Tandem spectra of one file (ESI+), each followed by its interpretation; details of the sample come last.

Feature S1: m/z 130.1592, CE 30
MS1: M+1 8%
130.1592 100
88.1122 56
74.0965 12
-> Ion formula C8H20N+; adduct and structure open. Class: Organonitrogen compounds. Elutes at 158 s.
Annotated peaks: 74.0965 C4H12N+; 88.1122 C5H14N+; 130.1592 C8H20N+ precursor

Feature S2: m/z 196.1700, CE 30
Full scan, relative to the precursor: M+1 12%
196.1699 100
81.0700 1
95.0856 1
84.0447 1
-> Ion formula C12H22NO+; adduct and structure open. Elutes at 160 s.
Annotated peaks: 81.0700 C6H9+; 84.0447 C4H6NO+; 95.0856 C7H11+; 196.1699 C12H22NO+ precursor

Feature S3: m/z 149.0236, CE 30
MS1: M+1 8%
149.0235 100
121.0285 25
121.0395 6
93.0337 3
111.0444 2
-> Ion formula C8H5O3+; adduct and structure open. Elutes at 160 s.
Annotated peaks: 93.0337 C6H5O+; 121.0285 C7H5O2+; 149.0235 C8H5O3+ precursor

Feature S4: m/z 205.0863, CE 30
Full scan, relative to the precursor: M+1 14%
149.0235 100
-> Ion formula C12H13O3+; adduct and structure open. Elutes at 160 s.
Annotated peaks: 149.0235 C8H5O3+

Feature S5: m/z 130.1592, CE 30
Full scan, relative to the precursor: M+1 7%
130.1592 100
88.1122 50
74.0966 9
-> Ion formula C8H20N+; adduct and structure open. Class: Organonitrogen compounds. Elutes at 160 s.
Annotated peaks: 74.0966 C4H12N+; 88.1122 C5H14N+; 130.1592 C8H20N+ precursor

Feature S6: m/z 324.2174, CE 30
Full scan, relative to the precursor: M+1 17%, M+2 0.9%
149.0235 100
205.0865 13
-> Ion formula C18H30NO4+; adduct and structure open. Class: Benzene and substituted derivatives. Elutes at 160 s.
Annotated peaks: 149.0235 C8H5O3+

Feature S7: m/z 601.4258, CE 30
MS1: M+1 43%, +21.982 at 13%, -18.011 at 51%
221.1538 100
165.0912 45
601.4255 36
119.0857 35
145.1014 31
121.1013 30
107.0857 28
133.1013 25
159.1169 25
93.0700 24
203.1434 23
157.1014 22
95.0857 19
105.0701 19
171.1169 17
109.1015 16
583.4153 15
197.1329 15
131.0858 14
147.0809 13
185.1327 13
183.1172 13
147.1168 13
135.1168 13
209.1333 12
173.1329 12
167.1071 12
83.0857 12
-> Ion formula C40H57O4+; adduct and structure open. Elutes at 161 s.
Annotated peaks: 83.0857 C6H11+; 93.0700 C7H9+; 95.0857 C7H11+; 105.0701 C8H9+; 107.0857 C8H11+; 109.1015 C8H13+; 119.0857 C9H11+; 121.1013 C9H13+; 131.0858 C10H11+; 133.1013 C10H13+; 135.1168 C10H15+; 145.1014 C11H13+; 147.0809 C10H11O+; 147.1168 C11H15+; 157.1014 C12H13+; 159.1169 C12H15+; 165.0912 C10H13O2+; 167.1071 C10H15O2+; 171.1169 C13H15+; 173.1329 C13H17+; 183.1172 C14H15+; 185.1327 C14H17+; 197.1329 C15H17+; 203.1434 C14H19O+; 209.1333 C16H17+; 221.1538 C14H21O2+; 583.4153 C40H55O3+; 601.4255 C40H57O4+ precursor

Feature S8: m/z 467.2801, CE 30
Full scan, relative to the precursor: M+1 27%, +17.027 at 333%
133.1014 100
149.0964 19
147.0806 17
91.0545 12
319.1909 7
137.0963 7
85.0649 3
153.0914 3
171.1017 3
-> Ion formula C29H39O5+; adduct and structure open. Elutes at 162 s.
Annotated peaks: 91.0545 C7H7+; 133.1014 C10H13+; 137.0963 C9H13O+; 147.0806 C10H11O+; 149.0964 C10H13O+; 319.1909 C19H27O4+

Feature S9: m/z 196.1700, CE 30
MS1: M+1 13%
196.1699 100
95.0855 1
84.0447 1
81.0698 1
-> Ion formula C12H22NO+; adduct and structure open. Elutes at 162 s.
Annotated peaks: 81.0698 C6H9+; 84.0447 C4H6NO+; 95.0855 C7H11+; 196.1699 C12H22NO+ precursor

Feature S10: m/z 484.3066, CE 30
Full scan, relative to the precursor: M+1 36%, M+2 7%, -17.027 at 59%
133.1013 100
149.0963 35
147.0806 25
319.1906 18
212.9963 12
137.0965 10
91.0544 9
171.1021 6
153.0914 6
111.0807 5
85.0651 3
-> Ion formula C29H42NO5+; adduct and structure open. Elutes at 162 s.
Annotated peaks: 91.0544 C7H7+; 111.0807 C7H11O+; 133.1013 C10H13+; 137.0965 C9H13O+; 147.0806 C10H11O+; 149.0963 C10H13O+; 153.0914 C9H13O2+; 171.1021 C9H15O3+; 319.1906 C19H27O4+

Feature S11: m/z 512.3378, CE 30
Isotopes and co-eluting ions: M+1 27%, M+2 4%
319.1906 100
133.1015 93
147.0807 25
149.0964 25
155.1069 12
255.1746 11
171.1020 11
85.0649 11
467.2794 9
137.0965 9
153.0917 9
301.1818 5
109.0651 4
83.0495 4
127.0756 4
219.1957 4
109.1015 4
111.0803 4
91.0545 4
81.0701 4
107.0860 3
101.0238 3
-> Formula only (level 4): ion C31H46NO5+; adduct uncertain. Elutes at 162 s.
Annotated peaks: 83.0495 C5H7O+; 85.0649 C5H9O+; 109.0651 C7H9O+; 127.0756 C7H11O2+; 133.1015 C10H13+; 137.0965 C9H13O+; 147.0807 C10H11O+; 149.0964 C10H13O+; 153.0917 C9H13O2+; 155.1069 C9H15O2+; 171.1020 C9H15O3+; 219.1957 C12H27O3+; 255.1746 C18H23O+; 319.1906 C19H27O4+; 467.2794 C29H39O5+

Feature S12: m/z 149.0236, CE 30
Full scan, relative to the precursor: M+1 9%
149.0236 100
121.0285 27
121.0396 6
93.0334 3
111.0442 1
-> Ion formula C8H5O3+; adduct and structure open. Elutes at 163 s.
Annotated peaks: 93.0334 C6H5O+; 121.0285 C7H5O2+; 149.0236 C8H5O3+ precursor

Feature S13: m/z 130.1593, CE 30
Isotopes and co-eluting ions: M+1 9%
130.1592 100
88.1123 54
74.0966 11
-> Ion formula C8H20N+; adduct and structure open. Class: Organonitrogen compounds. Elutes at 163 s.
Annotated peaks: 74.0966 C4H12N+; 88.1123 C5H14N+; 130.1592 C8H20N+ precursor

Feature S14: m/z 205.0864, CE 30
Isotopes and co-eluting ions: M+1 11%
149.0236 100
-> Ion formula C12H13O3+; adduct and structure open. May be an in-source fragment. Elutes at 163 s.
Annotated peaks: 149.0236 C8H5O3+

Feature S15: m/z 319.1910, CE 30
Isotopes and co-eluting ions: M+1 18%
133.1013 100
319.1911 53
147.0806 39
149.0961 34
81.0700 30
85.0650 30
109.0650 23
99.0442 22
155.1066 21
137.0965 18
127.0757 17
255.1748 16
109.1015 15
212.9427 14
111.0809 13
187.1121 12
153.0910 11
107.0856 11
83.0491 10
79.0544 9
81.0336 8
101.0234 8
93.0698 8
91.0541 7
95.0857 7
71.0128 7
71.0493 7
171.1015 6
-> Ion formula C19H27O4+; adduct and structure open. Elutes at 163 s.
Annotated peaks: 71.0128 C3H3O2+; 71.0493 C4H7O+; 79.0544 C6H7+; 81.0336 C5H5O+; 81.0700 C6H9+; 83.0491 C5H7O+; 85.0650 C5H9O+; 91.0541 C7H7+; 93.0698 C7H9+; 95.0857 C7H11+; 99.0442 C5H7O2+; 101.0234 C4H5O3+; 107.0856 C8H11+; 109.0650 C7H9O+; 109.1015 C8H13+; 111.0809 C7H11O+; 127.0757 C7H11O2+; 133.1013 C10H13+; 137.0965 C9H13O+; 147.0806 C10H11O+; 149.0961 C10H13O+; 153.0910 C9H13O2+; 155.1066 C9H15O2+; 171.1015 C9H15O3+; 187.1121 C13H15O+; 255.1748 C18H23O+; 319.1911 C19H27O4+ precursor

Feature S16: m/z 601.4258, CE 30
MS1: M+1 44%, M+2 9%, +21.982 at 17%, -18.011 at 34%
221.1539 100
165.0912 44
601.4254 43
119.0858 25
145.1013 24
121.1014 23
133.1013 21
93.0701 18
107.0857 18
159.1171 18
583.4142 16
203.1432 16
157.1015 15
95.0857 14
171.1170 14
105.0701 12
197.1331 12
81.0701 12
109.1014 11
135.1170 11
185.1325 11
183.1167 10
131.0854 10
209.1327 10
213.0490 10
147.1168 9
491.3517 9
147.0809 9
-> Ion formula C40H57O4+; adduct and structure open. Class: Prenol lipids. Elutes at 164 s.
Annotated peaks: 81.0701 C6H9+; 93.0701 C7H9+; 95.0857 C7H11+; 105.0701 C8H9+; 107.0857 C8H11+; 109.1014 C8H13+; 119.0858 C9H11+; 121.1014 C9H13+; 131.0854 C10H11+; 133.1013 C10H13+; 135.1170 C10H15+; 145.1013 C11H13+; 147.0809 C10H11O+; 147.1168 C11H15+; 157.1015 C12H13+; 159.1171 C12H15+; 165.0912 C10H13O2+; 171.1170 C13H15+; 183.1167 C14H15+; 185.1325 C14H17+; 197.1331 C15H17+; 203.1432 C14H19O+; 209.1327 C16H17+; 221.1539 C14H21O2+; 491.3517 C33H47O3+; 583.4142 C40H55O3+; 601.4254 C40H57O4+ precursor

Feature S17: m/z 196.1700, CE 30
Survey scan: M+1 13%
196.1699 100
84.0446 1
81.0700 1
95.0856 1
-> Ion formula C12H22NO+; adduct and structure open. Elutes at 164 s.
Annotated peaks: 81.0700 C6H9+; 84.0446 C4H6NO+; 95.0856 C7H11+; 196.1699 C12H22NO+ precursor

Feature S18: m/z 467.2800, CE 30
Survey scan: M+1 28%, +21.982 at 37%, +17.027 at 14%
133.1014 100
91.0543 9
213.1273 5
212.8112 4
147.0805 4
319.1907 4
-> Best ion formula, uncertain: C29H39O5+. Elutes at 164 s.
Annotated peaks: 91.0543 C7H7+; 133.1014 C10H13+; 213.1273 C15H17O+

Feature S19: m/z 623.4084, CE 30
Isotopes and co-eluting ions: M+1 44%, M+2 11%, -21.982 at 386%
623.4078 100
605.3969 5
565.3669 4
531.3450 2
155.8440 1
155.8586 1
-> Likely formula C40H56O4 ([M+Na]+, ion C40H56NaO4+). Class: Prenol lipids. Elutes at 165 s.
Ranked candidates for C40H56O4 [M+Na]+: 9'-cis-neoxanthin, CC(C=C=C1C(C)(C)CC(O)CC1(C)O)=CC=CC(C)=CC=CC=C(C)C=CC=C(C)C=CC12OC1(C)CC(O)CC2(C)C: 12%; CC(=O)CC(O)CC(C)=C(C)CC(=O)C(C)=CC=CC(C)=CC=CC=C(C)C=CC=C(C)C=CC1=C(C)CC(O)CC1(C)C (in silico): 5%; capsorubin, CC(C=CC=C(C)C=CC(=O)C1(C)CC(O)CC1(C)C)=CC=CC=C(C)C=CC=C(C)C=CC(=O)C1(C)CC(O)CC1(C)C: 3%; not listed: 80%
Annotated peaks: 531.3450 C33H48NaO4+; 605.3969 C40H54NaO3+; 623.4078 C40H56NaO4+ precursor

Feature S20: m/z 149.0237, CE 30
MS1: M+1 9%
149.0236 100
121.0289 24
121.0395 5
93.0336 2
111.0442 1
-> Ion formula C8H5O3+; adduct and structure open. Elutes at 165 s.
Annotated peaks: 93.0336 C6H5O+; 121.0289 C7H5O2+; 149.0236 C8H5O3+ precursor

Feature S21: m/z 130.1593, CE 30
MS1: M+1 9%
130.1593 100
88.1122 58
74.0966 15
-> Ion formula C8H20N+; adduct and structure open. Class: Organonitrogen compounds. Elutes at 165 s.
Annotated peaks: 74.0966 C4H12N+; 88.1122 C5H14N+; 130.1593 C8H20N+ precursor

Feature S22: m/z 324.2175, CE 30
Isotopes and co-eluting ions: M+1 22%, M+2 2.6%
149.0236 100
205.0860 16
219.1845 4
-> Ion formula C18H30NO4+; adduct and structure open. Elutes at 165 s.
Ranked candidates for C18H26O4 [M+NH4]+: Dipentyl phthalate, CCCCCOC(=O)c1ccccc1C(=O)OCCCCC: 10%; not listed: 90%
Annotated peaks: 149.0236 C8H5O3+

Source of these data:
Sample origin: Arabidopsis thaliana
MS platform: Thermo Q Exactive HF hybrid Orbitrap
Sample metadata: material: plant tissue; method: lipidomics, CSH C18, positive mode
Data set: Arabidopsis Nit1 knockout metabolomics
